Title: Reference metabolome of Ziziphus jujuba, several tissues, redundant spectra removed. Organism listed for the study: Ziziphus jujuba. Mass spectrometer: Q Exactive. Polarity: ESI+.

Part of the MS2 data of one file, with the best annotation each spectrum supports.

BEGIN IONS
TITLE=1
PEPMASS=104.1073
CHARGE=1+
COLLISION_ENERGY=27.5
104.1073 100 precursor
60.0816 32 C3H10N+ protonated trimethylamine
58.0659 3 C3H8N+ dimethyliminium
87.0445 2
59.0737 1
END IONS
Best structure, with high confidence: Choline, C[N+](C)(C)CCO (C5H14NO, [M]+). Class: Organonitrogen compounds.
Ranked candidates for C5H14NO [M]+: Choline, C[N+](C)(C)CCO (0.93); not listed (0.07)

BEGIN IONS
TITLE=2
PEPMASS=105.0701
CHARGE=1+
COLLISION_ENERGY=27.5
105.0701 100 precursor
79.0548 32 C6H7+ loss of C2H2
103.0545 20
95.0495 16
53.0394 7 C4H5+ loss of C4H4
60.0452 4
96.0448 2
77.0390 2 C6H5+ loss of C2H4
65.0392 1
80.0581 1
51.0239 1
END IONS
The ion is C8H9+.

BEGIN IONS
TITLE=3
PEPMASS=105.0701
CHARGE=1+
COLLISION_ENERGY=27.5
105.0701 100 precursor
79.0548 31 C6H7+ loss of C2H2
103.0545 21
95.0495 14
53.0394 7 C4H5+ loss of C4H4
77.0391 1
60.0450 1
51.0236 1
81.0340 1
65.0392 1
61.0847 1
END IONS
The ion is C8H9+.

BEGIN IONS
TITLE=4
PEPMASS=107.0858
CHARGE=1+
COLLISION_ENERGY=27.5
91.0547 100 C7H7+ loss of CH4
107.0858 52 precursor
79.0548 51 C6H7+ loss of C2H4
105.0702 28
65.0393 10 C5H5+ loss of C3H6
95.0496 8
67.0549 4 C5H7+ loss of C3H4
53.0395 4
92.0625 4
80.0500 2
93.0576 2
END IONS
The ion is C8H11+.
Ranked candidates for C8H12O [M+H-H2O]+: 2,5-dimethylcyclohexa-2,4-dien-1-ol, CC1=CC=C(C)C(O)C1 (0.07); 1,5-dimethylcyclohexa-2,4-dien-1-ol, CC1=CC=CC(C)(O)C1 (0.06); 1,4-dimethylcyclohexa-2,4-dien-1-ol, CC1=CCC(C)(O)C=C1 (0.05); not listed (0.82)

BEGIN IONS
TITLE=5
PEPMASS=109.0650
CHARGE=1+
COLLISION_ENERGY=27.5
109.0650 100 precursor
67.0549 64 C5H7+ loss of C2H2O
81.0704 48 C6H9+ loss of CO
79.0548 32 C6H7+ loss of CH2O
87.0044 16
81.0341 12 C5H5O+ loss of C2H4
53.0394 9 C4H5+ loss of C3H4O
91.0546 9 C7H7+ loss of H2O
82.0658 6
55.0550 6 C4H7+ loss of C3H2O
65.0394 5 C5H5+ loss of C2H4O
69.0706 4
96.0097 3
94.0417 3
55.0187 3 C3H3O+ loss of C4H6
107.0857 2
68.0581 2
END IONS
Ion C7H9O+, likely [M+H]+ of C7H8O; structure open.

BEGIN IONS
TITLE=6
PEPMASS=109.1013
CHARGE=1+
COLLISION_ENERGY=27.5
67.0549 100 C5H7+ loss of C3H6
109.1014 58 precursor
81.0704 29 C6H9+ loss of C2H4
87.0045 19
55.0550 9 C4H7+ loss of C4H6
82.0657 7
79.0547 6 C6H7+ loss of C2H6
69.0706 5 C5H9+ loss of C3H4
107.0857 5
96.0096 4
68.0584 3
65.0393 3
81.0341 3
53.0394 3
98.0139 2
END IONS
The ion is C8H13+.

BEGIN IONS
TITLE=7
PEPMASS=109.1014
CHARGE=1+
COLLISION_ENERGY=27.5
67.0549 100 C5H7+ loss of C3H6
109.1014 79 precursor
87.0045 75
81.0704 37 C6H9+ loss of C2H4
81.0341 25
96.0097 15
82.0657 13
53.0394 12 C4H5+ loss of C4H8
79.0548 11 C6H7+ loss of C2H6
55.0550 9 C4H7+ loss of C4H6
86.0069 7
69.0706 5 C5H9+ loss of C3H4
107.0861 5
72.9377 4
77.9991 4
65.0392 3
90.9482 3
91.0546 2
68.0583 2
END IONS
The ion is C8H13+.

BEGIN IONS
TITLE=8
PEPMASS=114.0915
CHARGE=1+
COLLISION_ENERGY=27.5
114.0916 100 precursor
96.0812 24 C6H10N+ loss of H2O
81.0579 19
83.0497 9 C5H7O+ loss of CH5N
94.0655 7
79.0548 7 C6H7+ loss of H2O + NH3
68.0502 6 C4H6N+ loss of C2H6O
55.0550 4 C4H7+ loss of C2H5NO
80.0501 3 C5H6N+ loss of CH6O
72.0814 2 C4H10N+ loss of C2H2O
67.0550 2 C5H7+ loss of CH5NO
72.0563 2
97.0764 1
97.0846 1
60.0564 1
84.0814 1 C5H10N+ loss of CH2O
100.0250 1
69.0707 1
79.0507 1
83.0733 1
65.0851 1
95.0690 1
END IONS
Ion C6H12NO+, likely [M+H]+ of C6H11NO; structure open.

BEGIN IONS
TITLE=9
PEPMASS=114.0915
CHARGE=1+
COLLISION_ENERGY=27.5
114.0915 100 precursor
96.0812 23 C6H10N+ loss of H2O
81.0579 16
83.0497 10 C5H7O+ loss of CH5N
94.0656 8
79.0548 7 C6H7+ loss of H2O + NH3
68.0502 7 C4H6N+ loss of C2H6O
80.0501 4 C5H6N+ loss of CH6O
55.0550 2 C4H7+ loss of C2H5NO
72.0814 2 C4H10N+ loss of C2H2O
67.0549 1 C5H7+ loss of CH5NO
95.0496 1
97.0843 1
69.0705 1
82.0612 1
83.0733 1
97.0764 1
END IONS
Ion C6H12NO+, likely [M+H]+ of C6H11NO; structure open.

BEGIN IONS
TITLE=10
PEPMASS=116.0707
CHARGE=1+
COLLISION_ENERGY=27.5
70.0658 100 C4H8N+ pyrrolinium (proline/pyrrolidine immonium)
116.0707 17 precursor
71.0691 2
56.9656 2
98.0968 2
END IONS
Best structure, with high confidence: Proline, O=C(O)C1CCCN1 (C5H9NO2, [M+H]+). Class: Carboxylic acids and derivatives.
Ranked candidates for C5H9NO2 [M+H]+: Proline, O=C(O)C1CCCN1 (0.91); not listed (0.09)

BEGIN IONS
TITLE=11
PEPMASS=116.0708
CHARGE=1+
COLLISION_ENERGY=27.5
70.0658 100 C4H8N+ pyrrolinium (proline/pyrrolidine immonium)
116.0708 17 precursor
71.0691 3
END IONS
Best structure, with high confidence: Proline, O=C(O)C1CCCN1 (C5H9NO2, [M+H]+). Class: Carboxylic acids and derivatives.
Ranked candidates for C5H9NO2 [M+H]+: Proline, O=C(O)C1CCCN1 (0.92); not listed (0.08)

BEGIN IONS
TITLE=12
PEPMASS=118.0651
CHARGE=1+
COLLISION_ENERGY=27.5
118.0652 100 precursor
91.0547 70 C7H7+ loss of HCN
72.0814 21
95.0496 7
53.0393 5 C4H5+ loss of C4H3N
103.0545 4
104.0624 3
79.0546 3
115.0542 2
55.0548 2
93.0703 2
65.0391 2
END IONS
The ion is C8H8N+.

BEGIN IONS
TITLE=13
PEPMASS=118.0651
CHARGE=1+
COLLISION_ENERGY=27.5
118.0652 100 precursor
91.0546 53 C7H7+ loss of HCN
72.0814 21
95.0496 6
55.0549 3
53.0392 3 C4H5+ loss of C4H3N
104.0621 2
103.0544 2
93.0702 2
65.0393 1
70.0659 1
79.0549 1
END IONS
The ion is C8H8N+.

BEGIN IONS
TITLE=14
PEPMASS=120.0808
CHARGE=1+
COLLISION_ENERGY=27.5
120.0809 100 precursor
103.0545 49 C8H7+ loss of NH3
93.0702 18 C7H9+ loss of HCN
91.0546 9 C7H7+ loss of CH3N
105.0702 7
92.0580 7
95.0494 5
79.0548 5 C6H7+ loss of C2H3N
104.0579 4
53.0393 3 C4H5+ loss of C4H5N
65.0393 2 C5H5+ loss of C3H5N
92.0499 2 C6H6N+ loss of C2H4
74.0605 2
56.0502 2
71.0142 2
118.0734 1
118.0652 1
105.0452 1
END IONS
The ion is C8H10N+.

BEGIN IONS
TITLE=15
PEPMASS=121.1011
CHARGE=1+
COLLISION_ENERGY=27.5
121.1012 100 precursor
93.0703 97 C7H9+ loss of C2H4
105.0701 88 C8H9+ loss of CH4
79.0548 52 C6H7+ loss of C3H6
91.0547 46 C7H7+ loss of C2H6
65.0393 38 C5H5+ loss of C4H8
103.0545 26
95.0496 19
119.0855 18
94.0653 12
53.0393 10 C4H5+ loss of C5H8
111.0440 9
93.0338 6
55.0549 6 C4H7+ loss of C5H6
80.0580 5
56.0502 5
106.0786 5
94.0737 4
81.0703 4 C6H9+ loss of C3H4
80.0498 4
104.0709 4
67.0550 4
END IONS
The ion is C9H13+.

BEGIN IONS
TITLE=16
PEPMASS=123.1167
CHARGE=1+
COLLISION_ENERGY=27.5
81.0704 100 C6H9+ loss of C3H6
123.1169 39 precursor
96.0448 22
95.0859 17 C7H11+ loss of C2H4
67.0549 13 C5H7+ loss of C4H8
79.0548 10 C6H7+ loss of C3H8
80.0501 8
57.0707 6 C4H9+ loss of C5H6
95.0495 4
82.0736 3
55.0550 3
69.0706 3
93.0701 2
112.0392 2
END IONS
The ion is C9H15+.

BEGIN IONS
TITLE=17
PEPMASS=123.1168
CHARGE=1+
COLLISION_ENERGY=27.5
81.0704 100 C6H9+ loss of C3H6
123.1169 39 precursor
96.0449 26
95.0859 15 C7H11+ loss of C2H4
67.0550 15 C5H7+ loss of C4H8
79.0548 12 C6H7+ loss of C3H8
80.0501 10
95.0497 7
57.0707 6 C4H9+ loss of C5H6
82.0738 5
55.0551 3
69.0706 3
112.0397 2
93.0702 2
96.0810 2
END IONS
The ion is C9H15+.

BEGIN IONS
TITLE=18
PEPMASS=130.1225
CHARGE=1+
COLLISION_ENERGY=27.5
130.1226 100 precursor
72.0815 8 C4H10N+ loss of C3H6O
58.0659 8 C3H8N+ loss of C4H8O
60.0564 2
84.0814 2 C5H10N+ loss of C2H6O
114.1027 2
114.0916 1 C6H12NO+ loss of CH4
97.0765 1
115.0994 1
END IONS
The ion is C7H16NO+.
Ranked candidates for C7H16NO [M]+: 2,4,4-trimethylmorpholin-4-ium, CC1C[N+](C)(C)CCO1 (0.30); 4,4-dimethyl-1,4-oxazepan-4-ium, C[N+]1(C)CCCOCC1 (0.25); 3,4,4-trimethylmorpholin-4-ium, CC1COCC[N+]1(C)C (0.12); 4-ethyl-4-methylmorpholin-4-ium, CC[N+]1(C)CCOCC1 (0.05); not listed (0.28)

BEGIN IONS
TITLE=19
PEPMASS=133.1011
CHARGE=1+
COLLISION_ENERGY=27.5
133.1011 100 precursor
105.0701 55 C8H9+ loss of C2H4
91.0546 17 C7H7+ loss of C3H6
131.0855 6
79.0548 6 C6H7+ loss of C4H6
118.0779 5
117.0701 5 C9H9+ loss of CH4
93.0703 4 C7H9+ loss of C3H4
115.0543 4
103.0547 3 C8H7+ loss of C2H6
55.0550 2 C4H7+ loss of C6H6
106.0734 2
95.0495 2
53.0394 1
END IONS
The ion is C10H13+. Class: Benzene and substituted derivatives.

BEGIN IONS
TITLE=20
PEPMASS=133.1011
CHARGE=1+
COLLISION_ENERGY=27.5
133.1011 100 precursor
105.0702 45 C8H9+ loss of C2H4
91.0547 15 C7H7+ loss of C3H6
131.0857 7
118.0779 6 C9H10+•
117.0702 5 C9H9+ loss of CH4
79.0548 5 C6H7+ loss of C4H6
93.0703 5 C7H9+ loss of C3H4
115.0544 4
103.0549 2 C8H7+ loss of C2H6
106.0734 2
55.0551 2
107.0860 1
95.0495 1
116.0623 1
END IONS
The ion is C10H13+. Class: Benzene and substituted derivatives.

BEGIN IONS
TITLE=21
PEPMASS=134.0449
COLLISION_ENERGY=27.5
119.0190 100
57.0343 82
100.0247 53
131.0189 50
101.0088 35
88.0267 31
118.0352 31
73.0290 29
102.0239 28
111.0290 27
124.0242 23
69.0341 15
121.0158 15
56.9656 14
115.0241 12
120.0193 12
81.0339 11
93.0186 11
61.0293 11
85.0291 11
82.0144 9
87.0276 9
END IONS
Unknown.

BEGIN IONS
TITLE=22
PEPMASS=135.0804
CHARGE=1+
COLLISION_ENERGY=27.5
91.0547 100 C7H7+ loss of C2H4O
107.0858 91 C8H11+ loss of CO
135.0804 83 precursor
79.0548 61 C6H7+ loss of C3H4O
105.0702 38 C8H9+ loss of CH2O
117.0700 32 C9H9+ loss of H2O
115.0545 31
93.0703 24 C7H9+ loss of C2H2O
69.0342 23 C4H5O+ loss of C5H6
109.0650 21 C7H9O+ loss of C2H2
107.0493 19 C7H7O+ loss of C2H4
55.0186 15 C3H3O+ loss of C6H8
95.0497 13 C6H7O+ loss of C3H4
65.0394 10 C5H5+ loss of C4H6O
67.0549 9 C5H7+ loss of C4H4O
119.0603 8
109.0105 8
119.0355 7
53.0393 6 C4H5+ loss of C5H6O
119.0855 6
108.0892 4
106.0735 4
END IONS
The ion is C9H11O+.

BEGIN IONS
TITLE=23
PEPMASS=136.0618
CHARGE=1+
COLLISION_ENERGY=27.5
136.0617 100 precursor
119.0354 6 C5H3N4+ loss of NH3
94.0405 2 C4H4N3+ loss of CH2N2
91.0548 1
70.0982 1
END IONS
The ion is C5H6N5+.

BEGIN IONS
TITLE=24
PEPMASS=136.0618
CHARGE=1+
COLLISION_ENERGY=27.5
136.0617 100 precursor
119.0354 6 C5H3N4+ loss of NH3
94.0405 2 C4H4N3+ loss of CH2N2
91.0548 1
70.0982 1
END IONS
The ion is C5H6N5+.

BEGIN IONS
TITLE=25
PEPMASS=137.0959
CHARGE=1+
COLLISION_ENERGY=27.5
137.0959 100 precursor
122.0727 68 C8H10O+•
122.0363 57
94.0417 32 C6H6O+•
91.0547 26 C7H7+ loss of C2H6O
109.1014 25 C8H13+ loss of CO
67.0549 24 C5H7+ loss of C4H6O
81.0704 15 C6H9+ loss of C3H4O
119.0857 14 C9H11+ loss of H2O
107.0494 13 C7H7O+ loss of C2H6
95.0859 12 C7H11+ loss of C2H2O
79.0548 8 C6H7+ loss of C3H6O
109.0650 7 C7H9O+ loss of C2H4
95.0497 6 C6H7O+ loss of C3H6
93.0705 6 C7H9+ loss of C2H4O
121.0650 5 C8H9O+ loss of CH4
110.0602 5
70.0356 4
66.0470 4
120.0449 4
135.0804 3
123.0759 3
END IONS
Ion C9H13O+, likely [M+H]+ of C9H12O; structure open.
Ranked candidates for C9H12O [M+H]+: Mesitol, Cc1cc(C)c(O)c(C)c1 (0.40); 2,4,4-trimethylcyclohexa-2,5-dien-1-one, CC1=CC(C)(C)C=CC1=O (0.20); 2,3,6-Trimethylphenol, Cc1ccc(C)c(O)c1C (0.06); 3,4,5-trimethylphenol, Cc1cc(O)cc(C)c1C (0.05); 2,3,5-trimethylphenol, Cc1cc(C)c(C)c(O)c1 (0.04); not listed (0.25)
